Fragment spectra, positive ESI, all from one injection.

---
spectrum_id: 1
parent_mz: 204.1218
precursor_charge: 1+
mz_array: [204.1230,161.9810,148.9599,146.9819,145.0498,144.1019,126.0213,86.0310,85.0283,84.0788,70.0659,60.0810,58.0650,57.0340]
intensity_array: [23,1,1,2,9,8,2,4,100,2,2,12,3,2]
assignment: ["C9H18NO4+ (precursor)",null,null,null,"C6H9O4+ loss of C3H9N","C7H14NO2+ loss of C2H4O2",null,null,"C4H5O2+ acylcarnitine marker",null,null,"C3H10N+ protonated trimethylamine","C3H8N+ dimethyliminium","C3H5O+"]
Call: Neutral formula C9H17NO4 ([M+H]+); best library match Acetylcarnitine, SMILES [O-]C(=O)CC(C[N+](C)(C)C)OC(C)=O. Lipid shorthand: CAR 2:0. Belongs to Lipids and lipid-like molecules / Fatty Acyls. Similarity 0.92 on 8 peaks. It comes off at 34 s.

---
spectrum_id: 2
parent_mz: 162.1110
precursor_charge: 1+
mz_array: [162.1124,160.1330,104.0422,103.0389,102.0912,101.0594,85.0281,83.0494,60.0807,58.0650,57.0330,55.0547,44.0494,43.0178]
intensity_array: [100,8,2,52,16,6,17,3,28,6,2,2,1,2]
assignment: ["C7H16NO3+ (precursor)",null,null,"C4H7O3+ loss of C3H9N","C5H12NO+ loss of C2H4O2","C5H9O2+ loss of C2H7NO","C4H5O2+ loss of C3H11NO","C5H7O+ loss of C2H9NO2","C3H10N+","C3H8N+",null,null,null,"C2H3O+"]
Call: Composition C7H16NO3+; not identified further. Likely class: Organonitrogen compounds. (p = 1.00). It comes off at 36 s.

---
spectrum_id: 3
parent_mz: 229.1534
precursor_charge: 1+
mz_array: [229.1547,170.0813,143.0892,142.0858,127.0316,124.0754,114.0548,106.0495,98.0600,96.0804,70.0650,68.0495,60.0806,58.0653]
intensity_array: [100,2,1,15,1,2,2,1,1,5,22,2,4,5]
assignment: ["C11H21N2O3+ (precursor)","C8H12NO3+ loss of C3H9N",null,"C7H12NO2+ loss of C4H9NO",null,"C7H10NO+","C5H8NO2+","C3H8NO3+","C5H8NO+","C6H10N+","C4H8N+","C4H6N+","C3H10N+","C3H8N+"]
Call: Composition C11H21N2O3+; not identified further. Likely class: Carboxylic acids and derivatives. (p = 0.99). It comes off at 38 s.
Candidates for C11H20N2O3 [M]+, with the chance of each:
Tmap, CC(C(=O)N1CCCC1C(=O)[O-])[N+](C)(C)C, p=0.30
something else, p=0.70

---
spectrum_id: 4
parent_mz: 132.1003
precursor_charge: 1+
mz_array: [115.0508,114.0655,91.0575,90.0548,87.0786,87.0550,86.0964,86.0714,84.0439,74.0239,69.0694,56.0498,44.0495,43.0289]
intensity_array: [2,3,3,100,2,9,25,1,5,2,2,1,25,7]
assignment: [null,null,null,"C3H8NO2+ loss of C3H6",null,null,"C5H12N+ loss of CH2O2",null,"C4H6NO+ loss of C2H8O",null,null,null,"C2H6N+ loss of C4H8O2",null]
Call: Ion C6H14NO2+, likely [M+H]+ of C6H13NO2; structure open. Likely class: Carboxylic acids and derivatives. (p = 0.96). It comes off at 63 s.
Candidates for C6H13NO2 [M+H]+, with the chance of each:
2-(propan-2-ylamino)propanoic acid, CC(C)NC(C)C(=O)O, p=0.05
Leucine, CC(C)CC(N)C(=O)O, p=0.05
something else, p=0.90

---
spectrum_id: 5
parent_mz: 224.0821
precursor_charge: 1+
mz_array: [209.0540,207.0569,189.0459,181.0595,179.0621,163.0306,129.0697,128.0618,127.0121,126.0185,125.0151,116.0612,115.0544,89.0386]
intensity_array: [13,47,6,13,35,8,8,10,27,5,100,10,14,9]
assignment: [null,"C12H12ClO+ loss of NH3","C12H10Cl+ loss of H2O + NH3",null,"C11H12Cl+ loss of CH3NO","C10H8Cl+ loss of C2H7NO","C10H9+ loss of C2H6ClNO","C10H8+•",null,null,"C7H6Cl+ loss of C5H9NO","C9H8+•","C9H7+","C7H5+"]
Call: Composition C12H15ClNO+; not identified further. Likely class: Benzene and substituted derivatives. (p = 1.00). It comes off at 239 s.

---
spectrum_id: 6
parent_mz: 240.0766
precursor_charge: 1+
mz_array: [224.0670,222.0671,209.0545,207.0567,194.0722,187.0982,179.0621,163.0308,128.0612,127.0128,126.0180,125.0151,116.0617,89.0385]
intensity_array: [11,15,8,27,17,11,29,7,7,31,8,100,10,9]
assignment: [null,"C12H13ClNO+ loss of H2O",null,null,"C11H13ClN+ loss of CH2O2","C12H13NO+•","C11H12Cl+ loss of CH3NO2","C10H8Cl+ loss of C2H7NO2",null,null,null,"C7H6Cl+","C9H8+•","C7H5+"]
Call: Ion C12H15ClNO2+, likely [M+H]+ of C12H14ClNO2; structure open. Likely class: Benzene and substituted derivatives. (p = 0.97). It comes off at 316 s.
Candidates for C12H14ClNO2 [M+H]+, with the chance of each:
O=C1CCCCC1(NO)c1ccccc1Cl (in silico), p=0.17
1-(2-chlorophenyl)-N-hydroxycyclopentane-1-carboxamide, O=C(NO)C1(c2ccccc2Cl)CCCC1, p=0.06
Hydroxynorketamine, NC1(c2ccccc2Cl)CCCC(O)C1=O, p=0.05
something else, p=0.72

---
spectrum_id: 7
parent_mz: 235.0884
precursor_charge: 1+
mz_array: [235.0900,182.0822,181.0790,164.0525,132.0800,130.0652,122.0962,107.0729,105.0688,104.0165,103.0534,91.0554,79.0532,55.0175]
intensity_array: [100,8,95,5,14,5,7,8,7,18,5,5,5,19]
assignment: ["C12H15N2OS+ (precursor)",null,"C9H13N2S+ loss of C3H2O","C9H10NS+ loss of C3H5NO","C9H10N+","C9H8N+","C8H12N+",null,"C8H9+","C3H6NOS+","C8H7+",null,"C6H7+","C3H3O+"]
Call: Ion C12H15N2OS+, likely [M+H]+ of C12H14N2OS; structure open. Likely class: Benzene and substituted derivatives. (p = 0.94). It comes off at 359 s.
Candidates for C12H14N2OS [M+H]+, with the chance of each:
2-(2,6-dimethylphenyl)imino-1,3-thiazinan-4-one, Cc1cccc(C)c1N=C1NC(=O)CCS1, p=0.49
2-(2,4-dimethylphenyl)imino-1,3-thiazinan-4-one, Cc1ccc(N=C2NC(=O)CCS2)c(C)c1, p=0.13
something else, p=0.38

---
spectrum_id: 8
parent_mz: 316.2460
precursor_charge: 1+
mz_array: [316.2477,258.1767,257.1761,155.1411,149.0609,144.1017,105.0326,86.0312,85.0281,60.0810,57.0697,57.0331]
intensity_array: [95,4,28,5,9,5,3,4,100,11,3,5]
assignment: ["C17H34NO4+ (precursor)",null,null,null,null,"C7H14NO2+",null,null,"C4H5O2+","C3H10N+",null,null]
Call: Lipid CAR 10:0 (C17H33NO4, [M+H]+), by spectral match. Belongs to acylcarnitine. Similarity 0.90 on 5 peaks. It comes off at 379 s.

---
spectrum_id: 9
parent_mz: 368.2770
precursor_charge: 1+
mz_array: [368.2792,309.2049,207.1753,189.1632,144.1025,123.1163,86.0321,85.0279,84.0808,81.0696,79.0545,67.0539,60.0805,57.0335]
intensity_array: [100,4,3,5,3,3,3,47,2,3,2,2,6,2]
assignment: ["C21H38NO4+ (precursor)","C18H29O4+ loss of C3H9N",null,"C14H21+","C7H14NO2+","C9H15+",null,"C4H5O2+","C5H10N+","C6H9+","C6H7+","C5H7+","C3H10N+","C3H5O+"]
Call: [M+H]+ of CAR 14:2, C21H37NO4 (rule-based lipid annotation). It comes off at 419 s.

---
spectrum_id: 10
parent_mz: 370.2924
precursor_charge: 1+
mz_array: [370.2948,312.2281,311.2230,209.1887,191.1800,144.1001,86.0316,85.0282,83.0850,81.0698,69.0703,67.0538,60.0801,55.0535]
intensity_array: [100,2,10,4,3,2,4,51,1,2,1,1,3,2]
assignment: ["C21H40NO4+ (precursor)",null,null,"C14H25O+","C14H23+",null,null,"C4H5O2+",null,null,null,null,"C3H10N+",null]
Call: Level 3: CAR 14:1 | C21H39NO4 | [M+H]+. It comes off at 439 s.

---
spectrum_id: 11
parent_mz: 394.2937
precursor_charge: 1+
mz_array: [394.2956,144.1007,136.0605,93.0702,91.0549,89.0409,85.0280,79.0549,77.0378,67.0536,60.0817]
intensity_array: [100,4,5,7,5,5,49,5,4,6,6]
assignment: ["C23H40NO4+ (precursor)","C7H14NO2+","C4H10NO4+","C7H9+","C7H7+",null,"C4H5O2+","C6H7+","C6H5+","C5H7+",null]
Call: Composition C23H40NO4+; not identified further. Likely class: Fatty Acyls. (p = 1.00). It comes off at 440 s.

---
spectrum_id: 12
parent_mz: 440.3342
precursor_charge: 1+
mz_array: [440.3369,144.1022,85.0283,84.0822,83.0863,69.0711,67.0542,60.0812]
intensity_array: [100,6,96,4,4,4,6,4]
assignment: ["C25H46NO5+ (precursor)","C7H14NO2+","C4H5O2+",null,"C6H11+",null,"C5H7+","C3H10N+"]
Call: [M+H]+ of CAR 18:2;O, C25H45NO5 (rule-based lipid annotation). It comes off at 451 s.

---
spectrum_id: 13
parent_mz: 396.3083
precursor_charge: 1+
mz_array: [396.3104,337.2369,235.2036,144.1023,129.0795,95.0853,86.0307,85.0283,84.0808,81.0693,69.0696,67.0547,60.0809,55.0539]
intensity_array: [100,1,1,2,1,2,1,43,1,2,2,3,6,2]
assignment: ["C23H42NO4+ (precursor)",null,null,"C7H14NO2+",null,"C7H11+",null,"C4H5O2+",null,"C6H9+","C5H9+","C5H7+","C3H10N+","C4H7+"]
Call: Lipid: CAR 16:2 (C23H41NO4, [M+H]+). It comes off at 453 s.

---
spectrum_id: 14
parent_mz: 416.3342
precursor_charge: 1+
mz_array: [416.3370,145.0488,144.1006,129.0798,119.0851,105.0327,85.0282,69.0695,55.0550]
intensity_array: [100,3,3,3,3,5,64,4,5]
assignment: ["C23H46NO5+ (precursor)","C6H9O4+","C7H14NO2+",null,"C9H11+","C7H5O+","C4H5O2+","C5H9+","C4H7+"]
Call: CAR 16:0;O, C23H45NO5, [M+H]+; acylcarnitine by its class-specific fragments. The places of the oxygens and of any double bond are not determined. It comes off at 461 s.

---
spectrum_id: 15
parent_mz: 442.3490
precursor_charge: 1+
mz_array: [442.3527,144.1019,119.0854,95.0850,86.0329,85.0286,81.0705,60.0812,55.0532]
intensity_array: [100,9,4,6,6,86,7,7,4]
assignment: ["C25H48NO5+ (precursor)","C7H14NO2+","C9H11+","C7H11+",null,"C4H5O2+","C6H9+","C3H10N+","C4H7+"]
Call: Fragments are those of a acylcarnitine. Mass fits CAR 18:1;O, C25H47NO5, as [M+H]+. The places of the oxygens and of any double bond are not determined. It comes off at 475 s.

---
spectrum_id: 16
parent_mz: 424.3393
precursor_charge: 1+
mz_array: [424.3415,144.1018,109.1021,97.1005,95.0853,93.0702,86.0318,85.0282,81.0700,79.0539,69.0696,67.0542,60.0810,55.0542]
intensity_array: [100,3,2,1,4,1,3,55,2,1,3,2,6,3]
assignment: ["C25H46NO4+ (precursor)","C7H14NO2+",null,null,"C7H11+",null,null,"C4H5O2+","C6H9+",null,"C5H9+","C5H7+","C3H10N+","C4H7+"]
Call: Composition C25H46NO4+; not identified further. Likely class: Fatty Acyls. (p = 1.00). It comes off at 483 s.

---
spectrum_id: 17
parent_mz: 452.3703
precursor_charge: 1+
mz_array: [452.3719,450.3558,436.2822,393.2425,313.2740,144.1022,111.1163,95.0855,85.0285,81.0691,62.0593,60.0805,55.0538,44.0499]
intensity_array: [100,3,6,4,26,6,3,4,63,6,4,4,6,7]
assignment: ["C27H50NO4+ (precursor)",null,null,null,"C19H37O3+","C7H14NO2+","C8H15+","C7H11+","C4H5O2+","C6H9+","C2H8NO+","C3H10N+","C4H7+","C2H6N+"]
Call: Composition C27H50NO4+; not identified further. Likely class: Fatty Acyls. (p = 1.00). It comes off at 516 s.

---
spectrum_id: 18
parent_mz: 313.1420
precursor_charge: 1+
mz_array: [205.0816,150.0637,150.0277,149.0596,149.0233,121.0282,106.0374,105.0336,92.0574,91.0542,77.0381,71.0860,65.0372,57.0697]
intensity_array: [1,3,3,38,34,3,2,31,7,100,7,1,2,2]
assignment: [null,null,null,"C9H9O2+","C8H5O3+",null,null,"C7H5O+",null,"C7H7+","C6H5+",null,null,null]
Call: Benzyl butyl phthalate, CCCCOC(=O)c1ccccc1C(=O)OCc1ccccc1 or a close isomer (C19H20O4, [M+H]+). Likely class: Benzene and substituted derivatives. (p = 0.90). It comes off at 519 s.
Candidates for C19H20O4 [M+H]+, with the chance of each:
Benzyl butyl phthalate, CCCCOC(=O)c1ccccc1C(=O)OCc1ccccc1, p=0.90
something else, p=0.10

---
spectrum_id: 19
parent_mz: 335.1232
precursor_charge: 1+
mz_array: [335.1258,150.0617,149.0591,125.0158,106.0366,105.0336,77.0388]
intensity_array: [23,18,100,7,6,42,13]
assignment: ["C19H20NaO4+ (precursor)",null,"C9H9O2+",null,null,"C7H5O+","C6H5+"]
Call: Benzyl butyl phthalate, CCCCOC(=O)c1ccccc1C(=O)OCc1ccccc1 or a close isomer (C19H20O4, [M+Na]+). Likely class: Benzene and substituted derivatives. Another ion of the same compound would help confirm this. (p = 0.91). It comes off at 520 s.

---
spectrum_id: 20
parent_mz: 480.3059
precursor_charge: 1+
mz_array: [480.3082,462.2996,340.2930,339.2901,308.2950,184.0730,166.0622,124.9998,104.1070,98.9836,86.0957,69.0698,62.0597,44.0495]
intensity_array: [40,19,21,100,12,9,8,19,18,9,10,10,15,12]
assignment: ["C23H47NO7P+ (precursor)",null,null,"C21H39O3+","C20H38NO+","C5H15NO4P+","C5H13NO3P+","C2H6O4P+","C5H14NO+","H4O4P+","C5H12N+","C5H9+","C2H8NO+","C2H6N+"]
Call: Composition C23H47NO7P+; not identified further. Likely class: Glycerophospholipids. (p = 1.00). It comes off at 530 s.

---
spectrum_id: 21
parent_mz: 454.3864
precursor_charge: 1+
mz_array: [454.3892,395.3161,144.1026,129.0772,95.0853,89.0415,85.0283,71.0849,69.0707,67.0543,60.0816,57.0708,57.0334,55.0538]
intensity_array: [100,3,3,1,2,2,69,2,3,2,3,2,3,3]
assignment: ["C27H52NO4+ (precursor)","C24H43O4+ loss of C3H9N","C7H14NO2+",null,null,null,"C4H5O2+",null,null,null,"C3H10N+",null,"C3H5O+",null]
Call: Fragments are those of a acylcarnitine. Mass fits CAR 20:1, C27H51NO4, as [M+H]+. It comes off at 535 s.

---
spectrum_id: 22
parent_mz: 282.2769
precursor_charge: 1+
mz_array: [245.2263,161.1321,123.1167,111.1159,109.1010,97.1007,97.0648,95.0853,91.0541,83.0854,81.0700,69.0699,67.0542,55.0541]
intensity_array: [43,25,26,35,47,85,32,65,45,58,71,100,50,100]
assignment: [null,null,"C9H15+","C8H15+","C8H13+","C7H13+","C6H9O+","C7H11+","C7H7+","C6H11+","C6H9+","C5H9+","C5H7+","C4H7+"]
Call: Composition C18H36NO+; not identified further. (p = 1.00). It comes off at 604 s.

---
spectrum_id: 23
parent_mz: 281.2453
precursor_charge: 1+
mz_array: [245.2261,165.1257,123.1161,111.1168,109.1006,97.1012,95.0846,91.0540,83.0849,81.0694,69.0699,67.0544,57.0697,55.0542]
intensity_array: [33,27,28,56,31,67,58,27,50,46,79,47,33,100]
assignment: ["C18H29+ loss of 2 H2O",null,"C9H15+","C8H15+","C8H13+","C7H13+","C7H11+","C7H7+","C6H11+","C6H9+","C5H9+","C5H7+","C4H9+","C4H7+"]
Call: Composition C18H33O2+; not identified further. Likely class: Fatty Acyls. (p = 1.00). It comes off at 606 s.

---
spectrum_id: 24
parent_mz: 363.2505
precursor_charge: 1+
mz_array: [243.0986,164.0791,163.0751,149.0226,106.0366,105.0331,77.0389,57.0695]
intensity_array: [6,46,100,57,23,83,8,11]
assignment: [null,null,"C10H11O2+","C8H5O3+",null,"C7H5O+","C6H5+","C4H9+"]
Call: Ion C22H35O4+, likely [M+H]+ of C22H34O4; structure open. Likely class: Benzene and substituted derivatives. (p = 0.91). It comes off at 641 s.

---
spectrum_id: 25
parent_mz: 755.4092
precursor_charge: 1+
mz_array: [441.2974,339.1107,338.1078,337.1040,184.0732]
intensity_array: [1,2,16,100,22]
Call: Unknown. It comes off at 688 s.

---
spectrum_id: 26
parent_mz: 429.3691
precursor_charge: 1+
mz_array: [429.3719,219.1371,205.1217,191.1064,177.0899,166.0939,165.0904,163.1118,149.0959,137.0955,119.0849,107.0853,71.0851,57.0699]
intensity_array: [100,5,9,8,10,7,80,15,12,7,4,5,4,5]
assignment: ["C29H49O2+ (precursor)","C14H19O2+","C13H17O2+","C12H15O2+","C11H13O2+",null,"C10H13O2+","C11H15O+","C10H13O+","C9H13O+","C9H11+","C8H11+","C5H11+","C4H9+"]
Call: Composition C29H49O2+; not identified further. Likely class: Prenol lipids. (p = 0.98). It comes off at 717 s.
Candidates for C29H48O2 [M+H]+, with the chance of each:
Cc1c(C)c2c(c(C)c1O)CCC(C)(C=CCC(C)CCCC(C)CCCC(C)C)O2, p=0.26
something else, p=0.74

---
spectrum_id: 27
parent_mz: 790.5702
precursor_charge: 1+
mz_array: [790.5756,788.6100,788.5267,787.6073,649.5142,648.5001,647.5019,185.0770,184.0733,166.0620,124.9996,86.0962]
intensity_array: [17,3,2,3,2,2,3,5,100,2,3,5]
assignment: ["C46H81NO7P+ (precursor)",null,null,null,null,null,null,null,"C5H15NO4P+",null,null,"C5H12N+"]
Call: ether phosphatidylcholine; PC O-38:7; C46H80NO7P; [M+H]+. It comes off at 756 s.

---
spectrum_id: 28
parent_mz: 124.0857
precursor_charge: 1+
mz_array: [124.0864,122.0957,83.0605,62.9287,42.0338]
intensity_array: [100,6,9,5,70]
assignment: ["C6H10N3+ (precursor)",null,"C4H7N2+ loss of C2H3N",null,"C2H4N+ loss of C4H6N2"]
Call: Ion C6H10N3+, likely [M+H]+ of C6H9N3; structure open. (p = 0.90). It comes off at 761 s.
Candidates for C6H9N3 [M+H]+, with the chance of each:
2,4,6-trimethyl-1,3,5-triazine, Cc1nc(C)nc(C)n1, p=0.25
3,3'-Iminobispropanenitrile, N#CCCNCCC#N, p=0.10
2,5-dimethylpyrimidin-4-amine, Cc1ncc(C)c(N)n1, p=0.03
something else, p=0.62

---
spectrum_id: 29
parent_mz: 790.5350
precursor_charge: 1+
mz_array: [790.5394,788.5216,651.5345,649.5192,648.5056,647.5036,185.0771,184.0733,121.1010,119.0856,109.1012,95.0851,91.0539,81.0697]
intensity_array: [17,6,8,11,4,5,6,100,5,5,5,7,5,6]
assignment: ["C45H77NO8P+ (precursor)",null,"C43H71O4+","C43H69O4+",null,"C43H67O4+",null,"C5H15NO4P+","C9H13+","C9H11+","C8H13+","C7H11+","C7H7+","C6H9+"]
Call: Composition C45H77NO8P+; not identified further. Likely class: Glycerophospholipids. (p = 0.98). It comes off at 878 s.

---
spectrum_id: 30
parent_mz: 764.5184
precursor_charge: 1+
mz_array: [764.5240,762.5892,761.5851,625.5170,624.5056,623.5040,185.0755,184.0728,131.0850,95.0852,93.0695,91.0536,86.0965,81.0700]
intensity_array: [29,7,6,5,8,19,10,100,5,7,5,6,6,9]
assignment: ["C43H75NO8P+ (precursor)",null,null,"C41H69O4+",null,"C41H67O4+",null,"C5H15NO4P+","C10H11+","C7H11+","C7H9+","C7H7+","C5H12N+","C6H9+"]
Call: Composition C43H75NO8P+; not identified further. Likely class: Glycerophospholipids. (p = 0.99). It comes off at 878 s.

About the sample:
Species: Mus musculus
Acquired on: impact II
Run details: method: reversed-phase C18, positive mode, Impact II QTOF
Project: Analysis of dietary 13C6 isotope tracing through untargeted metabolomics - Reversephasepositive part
